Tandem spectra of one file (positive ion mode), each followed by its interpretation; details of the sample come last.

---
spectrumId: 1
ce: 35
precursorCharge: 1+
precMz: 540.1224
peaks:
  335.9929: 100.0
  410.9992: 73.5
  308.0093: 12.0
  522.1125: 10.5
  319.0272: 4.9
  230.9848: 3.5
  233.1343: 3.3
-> Formula C18H18FN9O10 ([M+H]+), rings plus double bonds: 14. No structure assigned. Retention time: 1621 s.
Annotated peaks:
522.1125 = C18H17FN9O9+ loss of H2O

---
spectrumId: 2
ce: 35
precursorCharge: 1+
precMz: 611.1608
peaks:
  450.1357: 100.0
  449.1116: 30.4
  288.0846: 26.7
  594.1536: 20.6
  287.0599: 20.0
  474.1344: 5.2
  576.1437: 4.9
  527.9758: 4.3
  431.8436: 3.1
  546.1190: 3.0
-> Composition C27H31O16+; not identified further. Retention time: 2164 s.
Chance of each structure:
Cyanidin-3,5-di-O-glucoside, [O-]c1cc(-c2[o+]c3cc(O)cc(OC4OC(CO)C(O)C(O)C4O)c3cc2OC2OC(CO)C(O)C(O)C2O)ccc1O as [M+H]+, p=0.30
Cyanidin 3,3'-diglucoside, OCC1OC(Oc2cc(-c3[o+]c4cc(O)cc(O)c4cc3OC3OC(CO)C(O)C(O)C3O)ccc2O)C(O)C(O)C1O as [M]+, p=0.03
other, p=0.67
Annotated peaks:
450.1357 = C18H26O13+•
288.0846 = C12H16O8+•
287.0599 = C8H15O11+

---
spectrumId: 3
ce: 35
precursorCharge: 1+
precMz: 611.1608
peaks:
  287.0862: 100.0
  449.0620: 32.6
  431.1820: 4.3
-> Composition C27H31O16+; not identified further. Retention time: 2529 s.

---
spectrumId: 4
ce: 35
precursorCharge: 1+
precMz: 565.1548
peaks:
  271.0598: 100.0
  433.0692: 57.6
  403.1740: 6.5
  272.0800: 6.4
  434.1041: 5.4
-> Composition C26H29O14+; not identified further. Retention time: 2754 s.
Chance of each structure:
Apiin, O=c1cc(-c2ccc(O)cc2)oc2cc(OC3OC(CO)C(O)C(O)C3OC3OCC(O)(CO)C3O)cc(O)c12 as [M+H]+, p=0.26
Pelargonidin 3-lathyroside, OCC1OC(Oc2cc3c(O)cc(O)cc3[o+]c2-c2ccc(O)cc2)C(OC2OCC(O)C(O)C2O)C(O)C1O as [M]+, p=0.06
O=c1cc(OC2OC(CO)C(O)C(O)C2OC2OCC(O)(CO)C2O)cc2oc(-c3ccc(O)cc3)cc(O)c1-2 as [M+H]+, p=0.03
other, p=0.65
Annotated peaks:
403.1740 = C22H27O7+
271.0598 = C15H11O5+

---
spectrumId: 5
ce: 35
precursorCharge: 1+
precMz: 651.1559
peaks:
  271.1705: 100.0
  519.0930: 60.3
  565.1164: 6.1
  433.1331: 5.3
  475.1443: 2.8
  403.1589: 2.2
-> Best formula C29H30O17 as [M+H]+; not identified further. Retention time: 3025 s.
Annotated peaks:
565.1164 = C25H25O15+ loss of C4H6O2
519.0930 = C27H19O11+
433.1331 = C18H25O12+
271.1705 = C18H23O2+

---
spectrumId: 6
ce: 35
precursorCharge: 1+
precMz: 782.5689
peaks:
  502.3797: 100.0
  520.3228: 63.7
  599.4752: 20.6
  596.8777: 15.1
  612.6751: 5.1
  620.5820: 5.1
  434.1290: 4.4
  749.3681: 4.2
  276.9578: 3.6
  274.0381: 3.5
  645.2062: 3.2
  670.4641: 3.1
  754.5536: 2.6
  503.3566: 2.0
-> Lipid PC 36:4 (C44H80NO8P, [M+H]+); chains and positions are not fixed. Retention time: 4993 s.

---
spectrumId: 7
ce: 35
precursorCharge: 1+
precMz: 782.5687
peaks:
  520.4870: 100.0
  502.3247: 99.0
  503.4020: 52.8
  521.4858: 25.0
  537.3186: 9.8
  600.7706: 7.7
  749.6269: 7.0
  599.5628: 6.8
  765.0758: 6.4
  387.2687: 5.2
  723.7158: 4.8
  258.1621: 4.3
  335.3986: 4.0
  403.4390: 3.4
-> Lipid PC 36:4 (C44H80NO8P, [M+H]+); chains and positions are not fixed. Retention time: 5070 s.
Annotated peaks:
599.5628 = C37H75O5+
387.2687 = C28H35O+

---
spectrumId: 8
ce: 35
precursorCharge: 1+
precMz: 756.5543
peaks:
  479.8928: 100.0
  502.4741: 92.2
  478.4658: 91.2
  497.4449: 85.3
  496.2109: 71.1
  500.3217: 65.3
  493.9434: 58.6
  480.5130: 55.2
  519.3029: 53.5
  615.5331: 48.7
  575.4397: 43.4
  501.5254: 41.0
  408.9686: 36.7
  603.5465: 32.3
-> PE 37:3, C42H78NO8P, [M+H]+; phosphatidylethanolamine by its class-specific fragments. Only the total of carbons and double bonds is known. Retention time: 5614 s.
Annotated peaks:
615.5331 = C40H71O4+
603.5465 = C36H76O4P+
480.5130 = C32H66NO+

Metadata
Listed for the study as a whole: Petroselinum crispum, blank sample
Mass spectrometer: LTQ-FT (Thermo Fisher Scientific)
Run details: tissue: shoot; treatment: greenhouse grown, 34S labeled; organism: Petroselinum crispum; cultivar: Paramount
Study: LC-MS analysis of parsley
